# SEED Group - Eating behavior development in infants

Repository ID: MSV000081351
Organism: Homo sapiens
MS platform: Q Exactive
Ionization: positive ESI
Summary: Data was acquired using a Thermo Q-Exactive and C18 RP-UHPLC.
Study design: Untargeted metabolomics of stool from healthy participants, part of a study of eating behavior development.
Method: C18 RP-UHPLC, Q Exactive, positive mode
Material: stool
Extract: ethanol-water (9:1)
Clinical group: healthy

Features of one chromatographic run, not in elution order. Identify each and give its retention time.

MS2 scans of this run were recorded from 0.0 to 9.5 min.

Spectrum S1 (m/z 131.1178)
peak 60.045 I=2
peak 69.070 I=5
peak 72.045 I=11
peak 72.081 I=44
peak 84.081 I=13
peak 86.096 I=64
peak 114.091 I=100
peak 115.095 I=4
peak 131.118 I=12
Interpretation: Composition C6H15N2O+; not identified further. Likely class: Carboximidic acids and derivatives. Possibly formed in the source. Retention 0.3 min.
Peaks:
  69.070: C5H9+
  72.045: C3H6NO+
  72.081: C4H10N+
  84.081: C5H10N+
  86.096: C5H12N+
  114.091: C6H12NO+
  131.118: C6H15N2O+ (precursor)

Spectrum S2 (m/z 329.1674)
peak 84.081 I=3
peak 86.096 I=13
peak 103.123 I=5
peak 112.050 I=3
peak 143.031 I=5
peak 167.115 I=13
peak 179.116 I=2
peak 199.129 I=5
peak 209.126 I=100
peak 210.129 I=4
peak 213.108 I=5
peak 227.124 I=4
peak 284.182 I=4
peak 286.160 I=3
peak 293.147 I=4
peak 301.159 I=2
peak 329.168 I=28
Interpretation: Ion C13H26N2NaO6+, likely [M+Na]+ of C13H26N2O6; structure open. Retention 0.3 min.
Candidates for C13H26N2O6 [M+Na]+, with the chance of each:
  5% CC(=O)NCCCCCNC(C=O)C(O)C(O)C(O)CO (in silico)
  5% CC(=O)NCCCCCNC1OC(CO)C(O)C(O)C1O (in silico)
  3% CC(=O)NCCCCCNC1C(O)OC(CO)C(O)C1O (in silico)
  87% not listed
Peaks:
  86.096: C5H12N+
  103.123: C5H15N2+
  143.031: C4H8NaO4+
  167.115: C7H16N2NaO+
  209.126: C9H18N2NaO2+
  213.108: C6H17N2O6+
  227.124: C7H19N2O6+
  329.168: C13H26N2NaO6+ (precursor)

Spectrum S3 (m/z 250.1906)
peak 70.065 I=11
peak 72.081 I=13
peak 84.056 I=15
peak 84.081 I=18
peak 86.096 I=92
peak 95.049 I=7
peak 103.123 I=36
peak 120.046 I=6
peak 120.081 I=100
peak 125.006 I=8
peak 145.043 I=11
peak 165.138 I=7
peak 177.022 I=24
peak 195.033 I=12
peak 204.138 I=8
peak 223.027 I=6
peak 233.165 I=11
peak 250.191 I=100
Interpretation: Ion C14H24N3O+, likely [M+H]+ of C14H23N3O; structure open. Likely class: Carboxylic acids and derivatives. Retention 2.0 min.
Candidates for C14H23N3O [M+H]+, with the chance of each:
  22% 2-amino-N-(5-aminopentyl)-3-phenylpropanamide, NCCCCCNC(=O)C(N)Cc1ccccc1 (in silico)
  78% not listed
Peaks:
  70.065: C4H8N+
  72.081: C4H10N+
  84.056: C3H6N3+
  84.081: C5H10N+
  86.096: C5H12N+
  95.049: C6H7O+
  103.123: C5H15N2+
  120.081: C8H10N+
  165.138: C10H17N2+
  204.138: C13H18NO+
  233.165: C14H21N2O+
  250.191: C14H24N3O+ (precursor)

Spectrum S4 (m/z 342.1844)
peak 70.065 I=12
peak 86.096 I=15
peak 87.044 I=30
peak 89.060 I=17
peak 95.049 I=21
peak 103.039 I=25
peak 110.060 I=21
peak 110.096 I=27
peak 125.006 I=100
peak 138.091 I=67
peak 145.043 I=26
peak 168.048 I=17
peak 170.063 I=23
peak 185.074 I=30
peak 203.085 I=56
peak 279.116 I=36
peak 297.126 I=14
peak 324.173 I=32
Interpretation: Tentative composition C16H28N3O3S+. Retention 1.0 min.
Peaks:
  70.065: C4H8N+
  86.096: C5H12N+
  87.044: C4H7O2+
  95.049: C6H7O+
  103.039: C4H7O3+
  110.060: C6H8NO+
  110.096: C7H12N+
  125.006: C6H5OS+
  138.091: C8H12NO+
  145.043: C5H9N2OS+
  168.048: C8H10NOS+
  170.063: C8H12NOS+
  185.074: C8H13N2OS+
  203.085: C8H15N2O2S+
  279.116: C14H19N2O2S+
  297.126: C14H21N2O3S+
  324.173: C16H26N3O2S+

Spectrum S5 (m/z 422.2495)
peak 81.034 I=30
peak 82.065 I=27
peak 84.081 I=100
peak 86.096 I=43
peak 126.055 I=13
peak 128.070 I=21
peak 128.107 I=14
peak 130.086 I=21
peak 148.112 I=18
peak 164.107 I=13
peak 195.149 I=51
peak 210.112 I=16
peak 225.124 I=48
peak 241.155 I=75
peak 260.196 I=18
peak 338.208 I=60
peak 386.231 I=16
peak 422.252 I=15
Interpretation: Ion C18H36N3O8+, likely [M+H]+ of C18H35N3O8; structure open. Likely class: Carboxylic acids and derivatives. Retention 0.6 min.
Peaks:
  81.034: C5H5O+
  82.065: C5H8N+
  84.081: C5H10N+
  86.096: C5H12N+
  126.055: C6H8NO2+
  128.070: C6H10NO2+
  128.107: C7H14NO+
  130.086: C6H12NO2+
  148.112: C10H14N+
  164.107: C10H14NO+
  195.149: C11H19N2O+
  210.112: C11H16NO3+
  225.124: C11H17N2O3+
  241.155: C12H21N2O3+
  260.196: C12H26N3O3+
  338.208: C17H28N3O4+
  422.252: C18H36N3O8+ (precursor)

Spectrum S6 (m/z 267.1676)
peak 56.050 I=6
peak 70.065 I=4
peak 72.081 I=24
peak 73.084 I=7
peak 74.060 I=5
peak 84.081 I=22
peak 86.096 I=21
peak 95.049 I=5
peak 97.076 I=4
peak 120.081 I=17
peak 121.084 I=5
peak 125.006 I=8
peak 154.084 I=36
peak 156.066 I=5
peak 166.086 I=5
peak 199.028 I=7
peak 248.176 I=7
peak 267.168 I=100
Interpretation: Ion C12H24N2NaO3+, likely [M+Na]+ of C12H24N2O3; structure open. Likely class: Carboxylic acids and derivatives. Retention 1.8 min.
Candidates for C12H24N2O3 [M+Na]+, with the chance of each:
  20% Leucylleucine, CC(C)CC(N)C(=O)NC(CC(C)C)C(=O)O
  9% Isoleucylisoleucine, CCC(C)C(N)C(=O)NC(C(=O)O)C(C)CC
  7% H-Ile-Leu-OH, CCC(C)C(N)C(=O)NC(CC(C)C)C(=O)O
  5% H-Leu-Ile-OH, CCC(C)C(NC(=O)C(N)CC(C)C)C(=O)O
  59% not listed
Peaks:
  56.050: C3H6N+
  70.065: C4H8N+
  72.081: C4H10N+
  74.060: C3H8NO+
  84.081: C5H10N+
  86.096: C5H12N+
  95.049: C6H7O+
  97.076: C5H9N2+
  120.081: C8H10N+
  154.084: C6H13NNaO2+
  156.066: C7H10NO3+
  166.086: C9H12NO2+
  267.168: C12H24N2NaO3+ (precursor)

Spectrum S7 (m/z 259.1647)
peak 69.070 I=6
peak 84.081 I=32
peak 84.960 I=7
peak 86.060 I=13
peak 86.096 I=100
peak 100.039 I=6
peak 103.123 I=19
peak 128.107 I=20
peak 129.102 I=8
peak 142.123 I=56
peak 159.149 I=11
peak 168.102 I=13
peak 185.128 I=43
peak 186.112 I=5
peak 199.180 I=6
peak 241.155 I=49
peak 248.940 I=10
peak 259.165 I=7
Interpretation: Ion C12H23N2O4+, likely [M+H]+ of C12H22N2O4; structure open. Likely class: Carboxylic acids and derivatives. Retention 1.1 min.
Candidates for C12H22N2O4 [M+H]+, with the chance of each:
  19% CCC(=O)NCCCCCNC(=O)CCC(=O)O (in silico)
  81% not listed
Peaks:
  69.070: C5H9+
  84.081: C5H10N+
  86.060: C4H8NO+
  86.096: C5H12N+
  100.039: C4H6NO2+
  103.123: C5H15N2+
  128.107: C7H14NO+
  129.102: C6H13N2O+
  142.123: C8H16NO+
  159.149: C8H19N2O+
  168.102: C9H14NO2+
  185.128: C9H17N2O2+
  186.112: C9H16NO3+
  241.155: C12H21N2O3+
  259.165: C12H23N2O4+ (precursor)

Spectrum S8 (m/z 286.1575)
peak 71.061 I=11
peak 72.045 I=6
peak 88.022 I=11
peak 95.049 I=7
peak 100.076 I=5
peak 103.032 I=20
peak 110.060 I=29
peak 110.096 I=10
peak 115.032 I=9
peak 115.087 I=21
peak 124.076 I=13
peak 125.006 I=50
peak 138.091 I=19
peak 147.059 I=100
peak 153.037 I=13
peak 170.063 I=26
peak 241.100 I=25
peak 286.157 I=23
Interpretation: Ion C13H24N3O2S+, likely [M+H]+ of C13H23N3O2S; structure open. Retention 0.4 min.
Candidates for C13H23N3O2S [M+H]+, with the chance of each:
  8% CNC(C=O)NCCSCc1ccc(CN(C)C)o1
  6% CN(C)Cc1ccc(CSCCNC(=O)N(C)C)o1 (in silico)
  86% not listed
Peaks:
  71.061: C3H7N2+
  72.045: C3H6NO+
  88.022: C3H6NS+
  95.049: C6H7O+
  100.076: C5H10NO+
  103.032: C3H7N2S+
  110.060: C6H8NO+
  110.096: C7H12N+
  115.032: C4H7N2S+
  115.087: C5H11N2O+
  124.076: C7H10NO+
  125.006: C6H5OS+
  138.091: C8H12NO+
  147.059: C5H11N2OS+
  153.037: C8H9OS+
  170.063: C8H12NOS+
  241.100: C11H17N2O2S+
  286.157: C13H24N3O2S+ (precursor)

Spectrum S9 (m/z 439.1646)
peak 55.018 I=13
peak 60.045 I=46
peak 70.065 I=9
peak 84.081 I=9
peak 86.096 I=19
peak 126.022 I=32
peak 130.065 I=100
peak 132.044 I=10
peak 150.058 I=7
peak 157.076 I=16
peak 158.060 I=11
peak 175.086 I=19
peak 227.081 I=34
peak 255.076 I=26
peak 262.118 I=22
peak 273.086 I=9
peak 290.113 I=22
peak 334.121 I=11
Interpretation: Ion C19H27N4O6S+, likely [M+H]+ of C19H26N4O6S; structure open. Likely class: Carboxylic acids and derivatives. Retention 2.5 min.
Candidates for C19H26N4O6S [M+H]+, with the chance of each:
  12% CSCCC(NC(=O)C(CC1(O)C=Nc2ccccc21)NC(=O)C(N)CO)C(=O)O (in silico)
  88% not listed
Peaks:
  55.018: C3H3O+
  60.045: C2H6NO+
  70.065: C4H8N+
  84.081: C5H10N+
  86.096: C5H12N+
  126.022: C2H8NO3S+
  130.065: C9H8N+
  132.044: C8H6NO+
  150.058: C5H12NO2S+
  157.076: C10H9N2+
  158.060: C10H8NO+
  175.086: C10H11N2O+
  262.118: C13H16N3O3+
  273.086: C6H17N4O6S+
  290.113: C14H16N3O4+
  334.121: C16H20N3O3S+

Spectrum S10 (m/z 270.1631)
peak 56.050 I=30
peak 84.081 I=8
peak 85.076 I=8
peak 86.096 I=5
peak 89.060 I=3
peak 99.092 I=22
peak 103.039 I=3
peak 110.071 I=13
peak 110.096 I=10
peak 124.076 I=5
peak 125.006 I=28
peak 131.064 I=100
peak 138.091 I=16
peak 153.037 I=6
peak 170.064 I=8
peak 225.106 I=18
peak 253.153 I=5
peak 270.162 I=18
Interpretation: Ion C13H24N3OS+, likely [M+H]+ of C13H23N3OS; structure open. Likely class: Organonitrogen compounds. Retention 0.5 min.
Candidates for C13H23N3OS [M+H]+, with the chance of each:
  32% C=C(NC)NCCSCc1ccc(CN(C)C)o1
  68% not listed
Peaks:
  56.050: C3H6N+
  84.081: C5H10N+
  85.076: C4H9N2+
  86.096: C5H12N+
  99.092: C5H11N2+
  110.071: C5H8N3+
  110.096: C7H12N+
  124.076: C7H10NO+
  125.006: C6H5OS+
  131.064: C5H11N2S+
  138.091: C8H12NO+
  153.037: C8H9OS+
  170.064: C8H12NOS+
  225.106: C11H17N2OS+
  270.162: C13H24N3OS+ (precursor)

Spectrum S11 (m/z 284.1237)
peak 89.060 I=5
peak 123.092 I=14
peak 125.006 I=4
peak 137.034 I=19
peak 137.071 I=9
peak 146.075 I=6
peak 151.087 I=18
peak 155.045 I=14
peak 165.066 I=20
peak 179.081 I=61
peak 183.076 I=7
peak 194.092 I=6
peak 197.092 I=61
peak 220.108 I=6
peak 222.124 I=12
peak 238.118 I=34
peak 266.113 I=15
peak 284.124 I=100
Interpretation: Ion C12H18N3O5+, likely [M+H]+ of C12H17N3O5; structure open. Likely class: Carboxylic acids and derivatives. Retention 2.7 min.
Peaks:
  89.060: C4H9O2+
  123.092: C7H11N2+
  137.034: C6H5N2O2+
  137.071: C7H9N2O+
  151.087: C8H11N2O+
  155.045: C6H7N2O3+
  165.066: C8H9N2O2+
  179.081: C9H11N2O2+
  183.076: C8H11N2O3+
  194.092: C9H12N3O2+
  197.092: C9H13N2O3+
  220.108: C11H14N3O2+
  222.124: C11H16N3O2+
  238.118: C11H16N3O3+
  266.113: C12H16N3O4+
  284.124: C12H18N3O5+ (precursor)

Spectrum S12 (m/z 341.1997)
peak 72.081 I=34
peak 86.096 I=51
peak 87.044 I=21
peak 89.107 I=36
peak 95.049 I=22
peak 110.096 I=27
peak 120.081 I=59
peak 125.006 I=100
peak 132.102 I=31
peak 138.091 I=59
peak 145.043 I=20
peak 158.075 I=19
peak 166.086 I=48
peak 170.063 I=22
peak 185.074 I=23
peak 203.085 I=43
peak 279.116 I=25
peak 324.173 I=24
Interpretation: C16H29N4O2S+ fits the precursor and fragments; [M+H]+ of C16H28N4O2S. Structure not assigned. Retention 0.4 min.
Peaks:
  72.081: C4H10N+
  86.096: C5H12N+
  87.044: C4H7O2+
  89.107: C4H13N2+
  95.049: C6H7O+
  110.096: C7H12N+
  120.081: C8H10N+
  125.006: C6H5OS+
  132.102: C6H14NO2+
  138.091: C8H12NO+
  145.043: C5H9N2OS+
  158.075: C6H12N3S+
  166.086: C9H12NO2+
  170.063: C8H12NOS+
  185.074: C8H13N2OS+
  203.085: C8H15N2O2S+
  324.173: C16H26N3O2S+

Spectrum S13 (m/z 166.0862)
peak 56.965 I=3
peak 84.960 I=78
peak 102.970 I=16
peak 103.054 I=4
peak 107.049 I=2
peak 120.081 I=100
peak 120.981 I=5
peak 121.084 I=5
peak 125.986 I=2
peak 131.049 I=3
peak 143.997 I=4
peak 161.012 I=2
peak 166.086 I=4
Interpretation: Ion C9H12NO2+, likely [M+H]+ of C9H11NO2; structure open. Retention 0.9 min.
Candidates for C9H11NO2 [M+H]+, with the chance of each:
  41% Phenylalanine, NC(Cc1ccccc1)C(=O)O
  59% not listed
Peaks:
  120.081: C8H10N+
  166.086: C9H12NO2+ (precursor)

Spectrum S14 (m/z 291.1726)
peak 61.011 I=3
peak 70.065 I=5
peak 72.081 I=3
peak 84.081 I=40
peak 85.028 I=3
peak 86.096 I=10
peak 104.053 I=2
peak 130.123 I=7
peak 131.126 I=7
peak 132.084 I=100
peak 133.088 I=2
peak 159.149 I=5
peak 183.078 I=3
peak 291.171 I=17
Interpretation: Level 3: related to the [M+H]+ ion of Met-Leu, CSCCC(N)C(=O)NC(CC(C)C)C(=O)O, with +C2H4 (+28.0313 Da). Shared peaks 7, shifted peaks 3. Ion C13H27N2O3S+, neutral C13H26N2O3S. The scaffold is a hypothesis. Retention 2.0 min.
Peaks:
  61.011: C2H5S+
  70.065: C4H8N+
  84.081: C5H10N+
  86.096: C5H12N+
  104.053: C4H10NS+
  132.084: C6H14NS+
  291.171: C13H27N2O3S+ (precursor)

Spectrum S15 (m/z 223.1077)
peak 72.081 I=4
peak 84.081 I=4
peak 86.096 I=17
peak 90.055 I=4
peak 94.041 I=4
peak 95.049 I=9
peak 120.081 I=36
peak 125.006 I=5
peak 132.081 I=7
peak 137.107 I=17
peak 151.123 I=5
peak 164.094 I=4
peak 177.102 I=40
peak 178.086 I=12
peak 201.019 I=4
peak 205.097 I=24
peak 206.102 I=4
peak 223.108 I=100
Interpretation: Ion C11H15N2O3+, likely [M+H]+ of C11H14N2O3; structure open. Likely class: Carboxylic acids and derivatives. Retention 0.5 min.
Candidates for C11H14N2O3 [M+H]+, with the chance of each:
  28% Glycyl-phenylalanine, NCC(=O)NC(Cc1ccccc1)C(=O)O
  72% not listed
Peaks:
  72.081: C4H10N+
  84.081: C5H10N+
  86.096: C5H12N+
  90.055: C3H8NO2+
  94.041: C6H6O+•
  95.049: C6H7O+
  120.081: C8H10N+
  132.081: C9H10N+
  137.107: C8H13N2+
  151.123: C9H15N2+
  177.102: C10H13N2O+
  178.086: C10H12NO2+
  205.097: C11H13N2O2+
  223.108: C11H15N2O3+ (precursor)

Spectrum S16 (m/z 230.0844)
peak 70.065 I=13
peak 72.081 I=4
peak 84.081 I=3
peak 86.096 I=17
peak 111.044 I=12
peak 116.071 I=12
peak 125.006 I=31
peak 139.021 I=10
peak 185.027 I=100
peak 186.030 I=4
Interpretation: Tentative composition C10H16NO3S+. Retention 0.5 min.
Candidates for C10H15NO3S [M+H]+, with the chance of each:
  32% CN(C)Cc1ccc(CSCC(=O)O)o1
  68% not listed
Peaks:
  70.065: C4H8N+
  72.081: C4H10N+
  86.096: C5H12N+
  111.044: C6H7O2+
  116.071: C5H10NO2+
  125.006: C6H5OS+
  139.021: C7H7OS+
  185.027: C8H9O3S+

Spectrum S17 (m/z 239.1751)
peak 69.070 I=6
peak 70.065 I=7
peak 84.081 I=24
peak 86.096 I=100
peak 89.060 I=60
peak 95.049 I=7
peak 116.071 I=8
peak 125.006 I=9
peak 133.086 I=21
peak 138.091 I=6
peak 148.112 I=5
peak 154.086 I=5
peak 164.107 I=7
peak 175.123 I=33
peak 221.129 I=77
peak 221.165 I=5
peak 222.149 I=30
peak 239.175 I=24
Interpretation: Composition C13H23N2O2+; not identified further. Retention 2.3 min.
Peaks:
  69.070: C5H9+
  70.065: C4H8N+
  84.081: C5H10N+
  86.096: C5H12N+
  95.049: C6H7O+
  116.071: C5H10NO2+
  138.091: C8H12NO+
  148.112: C10H14N+
  154.086: C8H12NO2+
  164.107: C10H14NO+
  175.123: C11H15N2+
  221.165: C13H21N2O+
  222.149: C13H20NO2+
  239.175: C13H23N2O2+ (precursor)

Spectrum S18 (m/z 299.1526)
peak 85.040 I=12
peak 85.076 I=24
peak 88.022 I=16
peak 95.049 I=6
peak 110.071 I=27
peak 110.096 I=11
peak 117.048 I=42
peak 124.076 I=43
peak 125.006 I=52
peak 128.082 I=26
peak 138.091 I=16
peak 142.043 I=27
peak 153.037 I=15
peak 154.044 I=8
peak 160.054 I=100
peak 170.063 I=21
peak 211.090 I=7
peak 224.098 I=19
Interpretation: Ion C13H23N4O2S+, likely [M+H]+ of C13H22N4O2S; structure open. Likely class: Organonitrogen compounds. Retention 0.5 min.
Peaks:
  85.040: C3H5N2O+
  85.076: C4H9N2+
  88.022: C3H6NS+
  95.049: C6H7O+
  110.071: C5H8N3+
  110.096: C7H12N+
  117.048: C4H9N2S+
  124.076: C7H10NO+
  125.006: C6H5OS+
  128.082: C5H10N3O+
  138.091: C8H12NO+
  142.043: C5H8N3S+
  153.037: C8H9OS+
  154.044: C6H8N3S+
  160.054: C5H10N3OS+
  170.063: C8H12NOS+
  211.090: C10H15N2OS+
  224.098: C11H16N2OS+•

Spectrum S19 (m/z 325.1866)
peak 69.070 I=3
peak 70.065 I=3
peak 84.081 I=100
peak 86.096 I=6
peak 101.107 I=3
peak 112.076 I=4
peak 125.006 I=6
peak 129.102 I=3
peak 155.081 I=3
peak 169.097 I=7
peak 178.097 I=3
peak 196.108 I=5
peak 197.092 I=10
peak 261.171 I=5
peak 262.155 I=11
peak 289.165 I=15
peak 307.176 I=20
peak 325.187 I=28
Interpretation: Ion C15H25N4O4+, likely [M+H]+ of C15H24N4O4; structure open. Likely class: Carboxylic acids and derivatives. Retention 2.5 min.
Candidates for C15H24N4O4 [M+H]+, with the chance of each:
  11% CC(C)Cc1cc(C(=O)NC(CCCCN)C(=O)O)nc(=O)[nH]1 (in silico)
  89% not listed
Peaks:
  84.081: C5H10N+
  86.096: C5H12N+
  169.097: C8H13N2O2+
  196.108: C9H14N3O2+
  197.092: C9H13N2O3+
  261.171: C14H21N4O+
  262.155: C14H20N3O2+
  289.165: C15H21N4O2+
  307.176: C15H23N4O3+
  325.187: C15H25N4O4+ (precursor)

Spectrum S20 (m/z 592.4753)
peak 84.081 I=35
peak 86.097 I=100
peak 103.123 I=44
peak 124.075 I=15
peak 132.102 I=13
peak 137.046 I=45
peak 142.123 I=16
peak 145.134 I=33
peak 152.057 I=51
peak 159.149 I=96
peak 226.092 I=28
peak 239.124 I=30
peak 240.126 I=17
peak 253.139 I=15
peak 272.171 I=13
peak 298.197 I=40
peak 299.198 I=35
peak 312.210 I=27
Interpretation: C34H60F2N5O+ fits the precursor and fragments; [M+H]+ of C34H59F2N5O. Structure not assigned. Retention 0.4 min.
Peaks:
  84.081: C5H10N+
  86.097: C5H12N+
  103.123: C5H15N2+
  124.075: C7H10NO+
  137.046: C5H5N4O+
  142.123: C8H16NO+
  145.134: C7H17N2O+
  152.057: C5H6N5O+
  159.149: C8H19N2O+
  226.092: C11H12F2N2O+•
  240.126: C10H15FN5O+
  299.198: C18H25N3O+•

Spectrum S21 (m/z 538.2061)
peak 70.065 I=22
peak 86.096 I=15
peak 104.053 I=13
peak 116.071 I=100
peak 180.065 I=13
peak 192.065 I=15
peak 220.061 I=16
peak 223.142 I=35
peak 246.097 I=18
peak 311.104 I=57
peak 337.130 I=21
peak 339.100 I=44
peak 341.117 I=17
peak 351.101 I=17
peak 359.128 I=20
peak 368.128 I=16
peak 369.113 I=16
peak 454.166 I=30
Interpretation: Ion C21H36N3O11S+, likely [M+H]+ of C21H35N3O11S; structure open. Retention 1.0 min.
Candidates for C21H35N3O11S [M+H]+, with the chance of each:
  21% CSCCC(NC(=O)C(CCC(=O)O)NCC(=O)C(O)C(O)C(O)CO)C(=O)N1CCCC1C(=O)O (in silico)
  79% not listed
Peaks:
  70.065: C4H8N+
  86.096: C5H12N+
  104.053: C4H10NS+
  116.071: C5H10NO2+
  180.065: C9H10NO3+
  192.065: C10H10NO3+
  220.061: C11H10NO4+
  246.097: C10H16NO6+
  341.117: C15H21N2O5S+
  359.128: C15H23N2O6S+
  368.128: C18H24O6S+•
  369.113: C12H21N2O11+
  454.166: C20H28N3O7S+

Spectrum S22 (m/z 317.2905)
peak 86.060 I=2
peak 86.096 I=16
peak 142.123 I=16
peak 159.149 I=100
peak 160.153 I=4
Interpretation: Composition C16H37N4O2+; not identified further. Retention 0.4 min.
Peaks:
  86.096: C5H12N+
  142.123: C8H16NO+
  159.149: C8H19N2O+

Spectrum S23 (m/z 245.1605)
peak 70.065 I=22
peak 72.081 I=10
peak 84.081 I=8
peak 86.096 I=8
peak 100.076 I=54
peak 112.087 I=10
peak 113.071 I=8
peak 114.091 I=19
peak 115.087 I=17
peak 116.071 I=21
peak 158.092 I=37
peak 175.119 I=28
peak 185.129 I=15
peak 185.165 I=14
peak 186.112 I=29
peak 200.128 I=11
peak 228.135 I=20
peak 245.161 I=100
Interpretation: Ion C10H21N4O3+, likely [M+H]+ of C10H20N4O3; structure open. Likely class: Carboxylic acids and derivatives. Retention 0.4 min.
Peaks:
  70.065: C4H8N+
  72.081: C4H10N+
  84.081: C5H10N+
  86.096: C5H12N+
  100.076: C5H10NO+
  112.087: C5H10N3+
  113.071: C5H9N2O+
  114.091: C6H12NO+
  115.087: C5H11N2O+
  116.071: C5H10NO2+
  158.092: C6H12N3O2+
  175.119: C6H15N4O2+
  185.129: C9H17N2O2+
  186.112: C9H16NO3+
  245.161: C10H21N4O3+ (precursor)

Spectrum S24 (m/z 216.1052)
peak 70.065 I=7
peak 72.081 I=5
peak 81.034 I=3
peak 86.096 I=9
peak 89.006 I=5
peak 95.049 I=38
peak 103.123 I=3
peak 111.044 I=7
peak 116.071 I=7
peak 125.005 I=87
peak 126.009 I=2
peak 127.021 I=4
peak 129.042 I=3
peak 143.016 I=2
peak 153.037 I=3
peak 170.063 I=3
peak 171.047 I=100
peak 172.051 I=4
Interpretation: Composition C10H18NO2S+; not identified further. Retention 0.6 min.
Peaks:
  70.065: C4H8N+
  72.081: C4H10N+
  86.096: C5H12N+
  89.006: C3H5OS+
  95.049: C6H7O+
  111.044: C6H7O2+
  116.071: C5H10NO2+
  171.047: C8H11O2S+

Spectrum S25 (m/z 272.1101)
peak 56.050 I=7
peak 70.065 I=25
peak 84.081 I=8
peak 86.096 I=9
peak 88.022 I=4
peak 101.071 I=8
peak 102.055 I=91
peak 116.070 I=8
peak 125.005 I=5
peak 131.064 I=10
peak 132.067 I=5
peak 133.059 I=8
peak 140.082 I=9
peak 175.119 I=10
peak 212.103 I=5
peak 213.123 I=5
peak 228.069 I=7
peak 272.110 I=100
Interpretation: Composition C10H19NNaO6+; not identified further. Another ion of the same compound would help confirm this. Retention 0.4 min.
Peaks:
  56.050: C3H6N+
  70.065: C4H8N+
  84.081: C5H10N+
  86.096: C5H12N+
  102.055: C4H8NO2+
  116.070: C5H10NO2+
  272.110: C10H19NNaO6+ (precursor)
